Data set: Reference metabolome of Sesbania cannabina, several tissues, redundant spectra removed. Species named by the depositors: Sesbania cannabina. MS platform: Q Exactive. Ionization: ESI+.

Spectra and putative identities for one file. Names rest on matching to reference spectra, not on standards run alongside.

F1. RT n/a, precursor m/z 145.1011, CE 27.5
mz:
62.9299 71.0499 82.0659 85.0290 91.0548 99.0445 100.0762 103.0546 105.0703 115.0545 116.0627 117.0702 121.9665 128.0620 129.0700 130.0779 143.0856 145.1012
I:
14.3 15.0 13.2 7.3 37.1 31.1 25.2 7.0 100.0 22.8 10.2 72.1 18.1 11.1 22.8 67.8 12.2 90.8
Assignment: The ion is C11H13+.
Peaks: m/z 91.0548 C7H7+ (C4H6 lost); m/z 103.0546 C8H7+ (C3H6 lost); m/z 105.0703 C8H9+ (C3H4 lost); m/z 115.0545 C9H7+ (C2H6 lost); m/z 116.0627 C9H8+•; m/z 117.0702 C9H9+ (C2H4 lost); m/z 129.0700 C10H9+ (CH4 lost); m/z 130.0779 C10H10+•; m/z 145.1012 C11H13+ precursor

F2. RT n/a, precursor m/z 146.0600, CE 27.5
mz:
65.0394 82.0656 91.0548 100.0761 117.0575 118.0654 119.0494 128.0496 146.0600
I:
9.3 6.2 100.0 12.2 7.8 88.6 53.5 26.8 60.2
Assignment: The ion is C9H8NO+.
Peaks: m/z 65.0394 C5H5+ (C4H3NO lost); m/z 91.0548 C7H7+ (C2HNO lost); m/z 118.0654 C8H8N+ (CO lost); m/z 119.0494 C8H7O+ (HCN lost); m/z 128.0496 C9H6N+ (H2O lost); m/z 146.0600 C9H8NO+ precursor

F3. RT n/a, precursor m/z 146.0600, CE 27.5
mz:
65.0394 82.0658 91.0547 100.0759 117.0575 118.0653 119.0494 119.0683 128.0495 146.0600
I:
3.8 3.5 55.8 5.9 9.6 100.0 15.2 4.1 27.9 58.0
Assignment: The ion is C9H8NO+.
Peaks: m/z 91.0547 C7H7+ (C2HNO lost); m/z 118.0653 C8H8N+ (CO lost); m/z 119.0494 C8H7O+ (HCN lost); m/z 128.0495 C9H6N+ (H2O lost); m/z 146.0600 C9H8NO+ precursor

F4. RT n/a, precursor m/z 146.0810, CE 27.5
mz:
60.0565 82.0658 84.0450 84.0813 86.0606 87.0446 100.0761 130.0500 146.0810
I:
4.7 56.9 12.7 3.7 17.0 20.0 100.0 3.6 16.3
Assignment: C6H12NO3+; most likely C6H11NO3 as [M+H]+. No structure assigned. Likely class: Carboxylic acids and derivatives.
Peaks: m/z 82.0658 C5H8N+ (CH2O2 + H2O lost); m/z 84.0450 C4H6NO+ (C2H6O2 lost); m/z 86.0606 C4H8NO+ (C2H4O2 lost); m/z 87.0446 C4H7O2+ (C2H5NO lost); m/z 100.0761 C5H10NO+ (CH2O2 lost); m/z 146.0810 C6H12NO3+ precursor
Possible structures for C6H11NO3 [M+H]+ (probability): CN1CC(O)CC1C(=O)O: 11%; O=C(O)C1CCC(O)CN1: 3%; none of these: 86%

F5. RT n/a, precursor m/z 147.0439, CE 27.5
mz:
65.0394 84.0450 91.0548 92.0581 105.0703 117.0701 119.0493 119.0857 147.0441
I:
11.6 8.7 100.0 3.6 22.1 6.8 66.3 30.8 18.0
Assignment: The ion is C9H7O2+.
Peaks: m/z 65.0394 C5H5+ (C4H2O2 lost); m/z 91.0548 C7H7+ (C2O2 lost); m/z 119.0493 C8H7O+ (CO lost); m/z 147.0441 C9H7O2+ precursor

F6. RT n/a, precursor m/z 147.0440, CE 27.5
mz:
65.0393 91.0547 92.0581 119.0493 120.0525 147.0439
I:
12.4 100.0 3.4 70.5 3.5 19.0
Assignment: The ion is C9H7O2+.
Peaks: m/z 65.0393 C5H5+ (C4H2O2 lost); m/z 91.0547 C7H7+ (C2O2 lost); m/z 119.0493 C8H7O+ (CO lost); m/z 147.0439 C9H7O2+ precursor

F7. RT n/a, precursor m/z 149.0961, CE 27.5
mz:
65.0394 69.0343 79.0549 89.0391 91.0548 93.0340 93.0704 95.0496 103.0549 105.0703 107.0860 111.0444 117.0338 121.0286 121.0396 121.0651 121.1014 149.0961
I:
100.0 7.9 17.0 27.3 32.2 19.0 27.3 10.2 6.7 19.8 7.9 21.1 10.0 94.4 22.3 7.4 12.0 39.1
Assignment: The ion is C10H13O+.
Peaks: m/z 65.0394 C5H5+ (C5H8O lost); m/z 69.0343 C4H5O+ (C6H8 lost); m/z 79.0549 C6H7+ (C4H6O lost); m/z 89.0391 C7H5+ (C3H8O lost); m/z 91.0548 C7H7+ (C3H6O lost); m/z 93.0340 C6H5O+ (C4H8 lost); m/z 93.0704 C7H9+ (C3H4O lost); m/z 95.0496 C6H7O+ (C4H6 lost); m/z 103.0549 C8H7+ (C2H6O lost); m/z 105.0703 C8H9+ (C2H4O lost); m/z 107.0860 C8H11+ (C2H2O lost); m/z 121.0651 C8H9O+ (C2H4 lost); m/z 121.1014 C9H13+ (CO lost); m/z 149.0961 C10H13O+ precursor

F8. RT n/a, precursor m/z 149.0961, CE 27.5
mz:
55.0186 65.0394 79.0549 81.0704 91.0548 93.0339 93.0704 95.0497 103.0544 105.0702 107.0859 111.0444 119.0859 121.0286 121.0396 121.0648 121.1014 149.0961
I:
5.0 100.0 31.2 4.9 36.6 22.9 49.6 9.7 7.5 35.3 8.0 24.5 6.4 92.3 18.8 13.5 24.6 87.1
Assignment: The ion is C10H13O+.
Peaks: m/z 55.0186 C3H3O+ (C7H10 lost); m/z 65.0394 C5H5+ (C5H8O lost); m/z 79.0549 C6H7+ (C4H6O lost); m/z 81.0704 C6H9+ (C4H4O lost); m/z 91.0548 C7H7+ (C3H6O lost); m/z 93.0339 C6H5O+ (C4H8 lost); m/z 93.0704 C7H9+ (C3H4O lost); m/z 95.0497 C6H7O+ (C4H6 lost); m/z 103.0544 C8H7+ (C2H6O lost); m/z 105.0702 C8H9+ (C2H4O lost); m/z 107.0859 C8H11+ (C2H2O lost); m/z 119.0859 C9H11+ (CH2O lost); m/z 121.0648 C8H9O+ (C2H4 lost); m/z 121.1014 C9H13+ (CO lost); m/z 149.0961 C10H13O+ precursor

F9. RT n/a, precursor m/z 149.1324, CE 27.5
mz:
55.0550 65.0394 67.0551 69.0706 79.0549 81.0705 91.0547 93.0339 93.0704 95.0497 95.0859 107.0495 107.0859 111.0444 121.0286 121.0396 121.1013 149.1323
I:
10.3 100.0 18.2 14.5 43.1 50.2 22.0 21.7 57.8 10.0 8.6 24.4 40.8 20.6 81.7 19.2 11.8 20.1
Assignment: The ion is C11H17+.
Peaks: m/z 55.0550 C4H7+ (C7H10 lost); m/z 65.0394 C5H5+ (C6H12 lost); m/z 67.0551 C5H7+ (C6H10 lost); m/z 69.0706 C5H9+ (C6H8 lost); m/z 79.0549 C6H7+ (C5H10 lost); m/z 81.0705 C6H9+ (C5H8 lost); m/z 91.0547 C7H7+ (C4H10 lost); m/z 93.0704 C7H9+ (C4H8 lost); m/z 95.0859 C7H11+ (C4H6 lost); m/z 107.0859 C8H11+ (C3H6 lost); m/z 121.1013 C9H13+ (C2H4 lost); m/z 149.1323 C11H17+ precursor

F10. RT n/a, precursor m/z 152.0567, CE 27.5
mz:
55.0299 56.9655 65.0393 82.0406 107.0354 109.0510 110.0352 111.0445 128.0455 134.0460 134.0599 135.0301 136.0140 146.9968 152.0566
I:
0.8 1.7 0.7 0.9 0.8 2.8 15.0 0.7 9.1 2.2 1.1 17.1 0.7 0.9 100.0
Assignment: [M+H]+ of guanine (C5H5N5O); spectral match. Nc1nc(=O)c2[nH]cnc2[nH]1.
Peaks: m/z 109.0510 C4H5N4+ (HNCO lost); m/z 110.0352 C4H4N3O+ (CH2N2 lost); m/z 134.0460 C5H4N5+ (H2O lost); m/z 135.0301 C5H3N4O+ (NH3 lost); m/z 152.0566 C5H6N5O+ precursor

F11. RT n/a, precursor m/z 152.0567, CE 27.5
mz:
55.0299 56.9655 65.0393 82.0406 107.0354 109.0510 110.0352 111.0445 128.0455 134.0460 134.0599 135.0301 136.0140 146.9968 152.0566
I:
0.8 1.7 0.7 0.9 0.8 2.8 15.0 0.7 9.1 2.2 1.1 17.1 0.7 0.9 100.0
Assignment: [M+H]+, C5H5N5O, c1(=O)nc(N)[nH]c2nc[nH]c12, guanine [level 2].
Peaks: m/z 109.0510 C4H5N4+ (HNCO lost); m/z 110.0352 C4H4N3O+ (CH2N2 lost); m/z 134.0460 C5H4N5+ (H2O lost); m/z 135.0301 C5H3N4O+ (NH3 lost); m/z 152.0566 C5H6N5O+ precursor

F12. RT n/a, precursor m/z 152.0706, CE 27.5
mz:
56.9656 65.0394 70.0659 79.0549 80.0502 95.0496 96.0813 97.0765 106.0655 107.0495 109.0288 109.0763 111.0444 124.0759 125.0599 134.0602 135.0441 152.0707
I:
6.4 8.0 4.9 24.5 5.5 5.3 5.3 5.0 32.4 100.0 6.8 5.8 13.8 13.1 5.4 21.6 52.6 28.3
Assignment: Formula C8H11NO3, ion [M+H-H2O]+. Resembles Norepinephrine (NCC(O)c1ccc(O)c(O)c1) but not peak for peak; possibly an isomer.
Peaks: m/z 79.0549 C6H7+ (C2H3NO2 lost); m/z 80.0502 C5H6N+ (C3H4O2 lost); m/z 95.0496 C6H7O+ (C2H3NO lost); m/z 106.0655 C7H8N+ (CH2O2 lost); m/z 107.0495 C7H7O+ (CH3NO lost); m/z 109.0288 C6H5O2+ (C2H5N lost); m/z 134.0602 C8H8NO+ (H2O lost); m/z 135.0441 C8H7O2+ (NH3 lost); m/z 152.0707 C8H10NO2+ precursor

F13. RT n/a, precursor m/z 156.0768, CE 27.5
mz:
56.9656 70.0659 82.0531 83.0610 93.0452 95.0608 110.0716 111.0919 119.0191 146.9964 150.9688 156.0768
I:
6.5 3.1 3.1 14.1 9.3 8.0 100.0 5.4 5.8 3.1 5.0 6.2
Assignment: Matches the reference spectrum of histidine. Formula C6H9N3O2, ion [M+H]+, structure NC(Cc1c[nH]cn1)C(=O)O.
Peaks: m/z 83.0610 C4H7N2+ (C2H3NO2 lost); m/z 93.0452 C5H5N2+ (CH5NO2 lost); m/z 95.0608 C5H7N2+ (CH3NO2 lost); m/z 110.0716 C5H8N3+ histidine immonium; m/z 156.0768 C6H10N3O2+ precursor

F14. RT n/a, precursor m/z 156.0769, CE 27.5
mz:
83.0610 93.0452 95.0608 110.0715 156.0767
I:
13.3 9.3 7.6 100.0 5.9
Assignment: Putatively histidine (C6H9N3O2, [M+H]+): NC(Cc1c[nH]cn1)C(=O)O A positional isomer or stereoisomer could give the same spectrum.
Peaks: m/z 83.0610 C4H7N2+ (C2H3NO2 lost); m/z 93.0452 C5H5N2+ (CH5NO2 lost); m/z 95.0608 C5H7N2+ (CH3NO2 lost); m/z 110.0715 C5H8N3+ histidine immonium; m/z 156.0767 C6H10N3O2+ precursor

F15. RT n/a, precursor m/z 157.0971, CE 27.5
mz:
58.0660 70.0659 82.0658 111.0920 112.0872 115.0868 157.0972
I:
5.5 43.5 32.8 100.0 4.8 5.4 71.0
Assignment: C7H13N2O2+; most likely C7H12N2O2 as [M+H]+. No structure assigned.
Peaks: m/z 58.0660 C3H8N+ (C4H5NO2 lost); m/z 70.0659 C4H8N+ (C3H5NO2 lost); m/z 82.0658 C5H8N+ (C2H5NO2 lost); m/z 111.0920 C6H11N2+ (CH2O2 lost); m/z 115.0868 C5H11N2O+ (C2H2O lost); m/z 157.0972 C7H13N2O2+ precursor

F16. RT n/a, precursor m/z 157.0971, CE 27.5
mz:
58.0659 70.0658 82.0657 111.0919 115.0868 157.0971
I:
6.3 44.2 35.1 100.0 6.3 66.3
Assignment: C7H13N2O2+; most likely C7H12N2O2 as [M+H]+. No structure assigned.
Peaks: m/z 58.0659 C3H8N+ (C4H5NO2 lost); m/z 70.0658 C4H8N+ (C3H5NO2 lost); m/z 82.0657 C5H8N+ (C2H5NO2 lost); m/z 111.0919 C6H11N2+ (CH2O2 lost); m/z 115.0868 C5H11N2O+ (C2H2O lost); m/z 157.0971 C7H13N2O2+ precursor

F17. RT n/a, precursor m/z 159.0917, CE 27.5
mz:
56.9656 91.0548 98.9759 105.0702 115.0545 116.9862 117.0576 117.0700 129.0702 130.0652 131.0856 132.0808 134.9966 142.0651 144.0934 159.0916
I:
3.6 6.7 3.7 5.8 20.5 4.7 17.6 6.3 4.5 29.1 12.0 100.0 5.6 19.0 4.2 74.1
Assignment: The ion is C10H11N2+.
Peaks: m/z 91.0548 C7H7+ (C3H4N2 lost); m/z 105.0702 C8H9+ (C2H2N2 lost); m/z 115.0545 C9H7+ (CH4N2 lost); m/z 117.0576 C8H7N+•; m/z 117.0700 C9H9+ (CH2N2 lost); m/z 130.0652 C9H8N+ (CH3N lost); m/z 132.0808 C9H10N+ (HCN lost); m/z 142.0651 C10H8N+ (NH3 lost); m/z 159.0916 C10H11N2+ precursor

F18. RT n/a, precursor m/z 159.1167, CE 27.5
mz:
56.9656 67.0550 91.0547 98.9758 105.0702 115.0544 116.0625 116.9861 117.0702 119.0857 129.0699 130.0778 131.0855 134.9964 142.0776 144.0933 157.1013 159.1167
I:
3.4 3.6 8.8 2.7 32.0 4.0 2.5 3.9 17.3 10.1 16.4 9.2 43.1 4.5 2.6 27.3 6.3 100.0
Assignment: The ion is C12H15+.
Peaks: m/z 67.0550 C5H7+ (C7H8 lost); m/z 91.0547 C7H7+ (C5H8 lost); m/z 105.0702 C8H9+ (C4H6 lost); m/z 115.0544 C9H7+ (C3H8 lost); m/z 117.0702 C9H9+ (C3H6 lost); m/z 119.0857 C9H11+ (C3H4 lost); m/z 129.0699 C10H9+ (C2H6 lost); m/z 130.0778 C10H10+•; m/z 131.0855 C10H11+ (C2H4 lost); m/z 144.0933 C11H12+•; m/z 159.1167 C12H15+ precursor

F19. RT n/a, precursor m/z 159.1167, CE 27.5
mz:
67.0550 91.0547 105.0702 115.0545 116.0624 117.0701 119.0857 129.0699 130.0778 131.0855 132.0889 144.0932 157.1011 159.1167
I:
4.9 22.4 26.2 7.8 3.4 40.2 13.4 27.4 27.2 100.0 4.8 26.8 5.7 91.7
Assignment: The ion is C12H15+.
Peaks: m/z 67.0550 C5H7+ (C7H8 lost); m/z 91.0547 C7H7+ (C5H8 lost); m/z 105.0702 C8H9+ (C4H6 lost); m/z 115.0545 C9H7+ (C3H8 lost); m/z 117.0701 C9H9+ (C3H6 lost); m/z 119.0857 C9H11+ (C3H4 lost); m/z 129.0699 C10H9+ (C2H6 lost); m/z 130.0778 C10H10+•; m/z 131.0855 C10H11+ (C2H4 lost); m/z 144.0932 C11H12+•; m/z 159.1167 C12H15+ precursor

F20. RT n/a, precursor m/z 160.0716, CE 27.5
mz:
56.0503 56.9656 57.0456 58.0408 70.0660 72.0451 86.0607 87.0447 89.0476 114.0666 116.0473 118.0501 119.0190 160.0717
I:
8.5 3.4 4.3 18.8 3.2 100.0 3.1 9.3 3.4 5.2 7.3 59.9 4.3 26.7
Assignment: C5H10N3O3+; most likely C5H9N3O3 as [M+H]+. No structure assigned.
Peaks: m/z 56.0503 C3H6N+ (C2H4N2O3 lost); m/z 57.0456 C2H5N2+ (C3H5NO3 lost); m/z 72.0451 C3H6NO+ (C2H4N2O2 lost); m/z 87.0447 C4H7O2+ (CH3N3O lost); m/z 114.0666 C4H8N3O+ (CH2O2 lost); m/z 118.0501 C4H8NO3+ (CH2N2 lost); m/z 160.0717 C5H10N3O3+ precursor

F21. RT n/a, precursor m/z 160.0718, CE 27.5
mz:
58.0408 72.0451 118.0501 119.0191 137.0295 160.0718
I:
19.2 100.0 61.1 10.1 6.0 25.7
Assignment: The ion is C5H10N3O3+.
Peaks: m/z 72.0451 C3H6NO+ (C2H4N2O2 lost); m/z 118.0501 C4H8NO3+ (CH2N2 lost); m/z 160.0718 C5H10N3O3+ precursor

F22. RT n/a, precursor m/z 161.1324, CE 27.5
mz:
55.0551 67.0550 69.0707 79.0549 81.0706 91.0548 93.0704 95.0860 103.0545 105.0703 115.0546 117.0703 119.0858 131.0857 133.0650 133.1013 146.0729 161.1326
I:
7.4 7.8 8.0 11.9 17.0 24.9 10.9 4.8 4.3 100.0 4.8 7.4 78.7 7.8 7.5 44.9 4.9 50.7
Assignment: The ion is C12H17+.
Peaks: m/z 55.0551 C4H7+ (C8H10 lost); m/z 67.0550 C5H7+ (C7H10 lost); m/z 69.0707 C5H9+ (C7H8 lost); m/z 79.0549 C6H7+ (C6H10 lost); m/z 81.0706 C6H9+ (C6H8 lost); m/z 91.0548 C7H7+ (C5H10 lost); m/z 93.0704 C7H9+ (C5H8 lost); m/z 95.0860 C7H11+ (C5H6 lost); m/z 103.0545 C8H7+ (C4H10 lost); m/z 105.0703 C8H9+ (C4H8 lost); m/z 117.0703 C9H9+ (C3H8 lost); m/z 119.0858 C9H11+ (C3H6 lost); m/z 131.0857 C10H11+ (C2H6 lost); m/z 133.1013 C10H13+ (C2H4 lost); m/z 161.1326 C12H17+ precursor

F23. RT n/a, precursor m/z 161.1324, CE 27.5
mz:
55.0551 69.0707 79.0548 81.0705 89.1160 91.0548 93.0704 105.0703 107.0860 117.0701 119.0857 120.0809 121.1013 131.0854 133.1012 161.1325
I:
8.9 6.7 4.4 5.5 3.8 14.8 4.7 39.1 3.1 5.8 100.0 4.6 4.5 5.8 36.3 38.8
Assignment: The ion is C12H17+.
Peaks: m/z 55.0551 C4H7+ (C8H10 lost); m/z 69.0707 C5H9+ (C7H8 lost); m/z 79.0548 C6H7+ (C6H10 lost); m/z 81.0705 C6H9+ (C6H8 lost); m/z 91.0548 C7H7+ (C5H10 lost); m/z 93.0704 C7H9+ (C5H8 lost); m/z 105.0703 C8H9+ (C4H8 lost); m/z 117.0701 C9H9+ (C3H8 lost); m/z 119.0857 C9H11+ (C3H6 lost); m/z 121.1013 C9H13+ (C3H4 lost); m/z 131.0854 C10H11+ (C2H6 lost); m/z 133.1012 C10H13+ (C2H4 lost); m/z 161.1325 C12H17+ precursor

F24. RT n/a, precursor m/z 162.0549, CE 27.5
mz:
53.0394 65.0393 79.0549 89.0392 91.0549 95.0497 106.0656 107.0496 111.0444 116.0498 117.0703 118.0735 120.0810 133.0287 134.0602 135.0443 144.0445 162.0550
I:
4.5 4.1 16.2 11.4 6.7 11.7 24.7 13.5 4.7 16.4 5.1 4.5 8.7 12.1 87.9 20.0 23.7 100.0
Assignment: The ion is C9H8NO2+.
Peaks: m/z 53.0394 C4H5+ (C5H3NO2 lost); m/z 65.0393 C5H5+ (C4H3NO2 lost); m/z 79.0549 C6H7+ (C3HNO2 lost); m/z 89.0392 C7H5+ (C2H3NO2 lost); m/z 91.0549 C7H7+ (C2HNO2 lost); m/z 95.0497 C6H7O+ (C3HNO lost); m/z 106.0656 C7H8N+ (C2O2 lost); m/z 107.0496 C7H7O+ (C2HNO lost); m/z 116.0498 C8H6N+ (CH2O2 lost); m/z 133.0287 C8H5O2+ (CH3N lost); m/z 134.0602 C8H8NO+ (CO lost); m/z 135.0443 C8H7O2+ (HCN lost); m/z 144.0445 C9H6NO+ (H2O lost); m/z 162.0550 C9H8NO2+ precursor

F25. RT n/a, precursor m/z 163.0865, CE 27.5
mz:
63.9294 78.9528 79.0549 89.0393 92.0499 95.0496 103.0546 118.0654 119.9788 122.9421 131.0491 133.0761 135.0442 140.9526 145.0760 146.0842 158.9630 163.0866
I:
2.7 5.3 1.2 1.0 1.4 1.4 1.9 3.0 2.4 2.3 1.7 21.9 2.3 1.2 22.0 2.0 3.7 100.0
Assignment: C9H11N2O+; most likely C9H10N2O as [M+H]+. No structure assigned.
Peaks: m/z 79.0549 C6H7+ (C3H4N2O lost); m/z 89.0393 C7H5+ (C2H6N2O lost); m/z 92.0499 C6H6N+ (C3H5NO lost); m/z 95.0496 C6H7O+ (C3H4N2 lost); m/z 103.0546 C8H7+ (CH4N2O lost); m/z 118.0654 C8H8N+ (CH3NO lost); m/z 133.0761 C8H9N2+ (CH2O lost); m/z 145.0760 C9H9N2+ (H2O lost); m/z 163.0866 C9H11N2O+ precursor

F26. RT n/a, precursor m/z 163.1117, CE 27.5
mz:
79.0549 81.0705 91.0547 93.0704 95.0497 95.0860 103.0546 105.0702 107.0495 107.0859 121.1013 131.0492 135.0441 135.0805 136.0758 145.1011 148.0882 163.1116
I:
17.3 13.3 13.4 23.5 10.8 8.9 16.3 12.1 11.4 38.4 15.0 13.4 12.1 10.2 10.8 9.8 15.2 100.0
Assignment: The ion is C11H15O+.
Peaks: m/z 79.0549 C6H7+ (C5H8O lost); m/z 81.0705 C6H9+ (C5H6O lost); m/z 91.0547 C7H7+ (C4H8O lost); m/z 93.0704 C7H9+ (C4H6O lost); m/z 95.0497 C6H7O+ (C5H8 lost); m/z 95.0860 C7H11+ (C4H4O lost); m/z 103.0546 C8H7+ (C3H8O lost); m/z 105.0702 C8H9+ (C3H6O lost); m/z 107.0495 C7H7O+ (C4H8 lost); m/z 107.0859 C8H11+ (C3H4O lost); m/z 121.1013 C9H13+ (C2H2O lost); m/z 135.0805 C9H11O+ (C2H4 lost); m/z 145.1011 C11H13+ (H2O lost); m/z 148.0882 C10H12O+•; m/z 163.1116 C11H15O+ precursor

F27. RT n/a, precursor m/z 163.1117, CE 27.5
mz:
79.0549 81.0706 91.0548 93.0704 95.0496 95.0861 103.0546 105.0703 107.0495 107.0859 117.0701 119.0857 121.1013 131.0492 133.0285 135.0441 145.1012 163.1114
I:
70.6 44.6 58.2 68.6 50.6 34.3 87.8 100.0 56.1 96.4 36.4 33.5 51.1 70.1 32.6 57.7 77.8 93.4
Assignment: The ion is C11H15O+.
Peaks: m/z 79.0549 C6H7+ (C5H8O lost); m/z 81.0706 C6H9+ (C5H6O lost); m/z 91.0548 C7H7+ (C4H8O lost); m/z 93.0704 C7H9+ (C4H6O lost); m/z 95.0496 C6H7O+ (C5H8 lost); m/z 95.0861 C7H11+ (C4H4O lost); m/z 103.0546 C8H7+ (C3H8O lost); m/z 105.0703 C8H9+ (C3H6O lost); m/z 107.0495 C7H7O+ (C4H8 lost); m/z 107.0859 C8H11+ (C3H4O lost); m/z 117.0701 C9H9+ (C2H6O lost); m/z 119.0857 C9H11+ (C2H4O lost); m/z 121.1013 C9H13+ (C2H2O lost); m/z 145.1012 C11H13+ (H2O lost); m/z 163.1114 C11H15O+ precursor

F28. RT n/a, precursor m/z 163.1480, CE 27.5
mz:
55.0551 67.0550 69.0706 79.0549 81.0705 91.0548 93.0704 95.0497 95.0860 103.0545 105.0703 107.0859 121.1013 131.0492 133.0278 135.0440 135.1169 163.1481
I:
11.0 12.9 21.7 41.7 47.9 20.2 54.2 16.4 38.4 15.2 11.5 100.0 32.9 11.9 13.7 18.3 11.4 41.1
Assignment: The ion is C12H19+.
Peaks: m/z 55.0551 C4H7+ (C8H12 lost); m/z 67.0550 C5H7+ (C7H12 lost); m/z 69.0706 C5H9+ (C7H10 lost); m/z 79.0549 C6H7+ (C6H12 lost); m/z 81.0705 C6H9+ (C6H10 lost); m/z 91.0548 C7H7+ (C5H12 lost); m/z 93.0704 C7H9+ (C5H10 lost); m/z 95.0860 C7H11+ (C5H8 lost); m/z 105.0703 C8H9+ (C4H10 lost); m/z 107.0859 C8H11+ (C4H8 lost); m/z 121.1013 C9H13+ (C3H6 lost); m/z 135.1169 C10H15+ (C2H4 lost); m/z 163.1481 C12H19+ precursor

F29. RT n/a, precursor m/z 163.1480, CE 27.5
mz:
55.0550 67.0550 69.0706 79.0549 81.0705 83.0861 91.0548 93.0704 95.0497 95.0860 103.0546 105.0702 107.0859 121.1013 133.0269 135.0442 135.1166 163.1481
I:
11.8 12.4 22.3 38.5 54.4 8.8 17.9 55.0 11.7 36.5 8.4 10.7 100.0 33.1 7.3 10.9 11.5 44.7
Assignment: The ion is C12H19+.
Peaks: m/z 55.0550 C4H7+ (C8H12 lost); m/z 67.0550 C5H7+ (C7H12 lost); m/z 69.0706 C5H9+ (C7H10 lost); m/z 79.0549 C6H7+ (C6H12 lost); m/z 81.0705 C6H9+ (C6H10 lost); m/z 83.0861 C6H11+ (C6H8 lost); m/z 91.0548 C7H7+ (C5H12 lost); m/z 93.0704 C7H9+ (C5H10 lost); m/z 95.0860 C7H11+ (C5H8 lost); m/z 105.0702 C8H9+ (C4H10 lost); m/z 107.0859 C8H11+ (C4H8 lost); m/z 121.1013 C9H13+ (C3H6 lost); m/z 135.1166 C10H15+ (C2H4 lost); m/z 163.1481 C12H19+ precursor
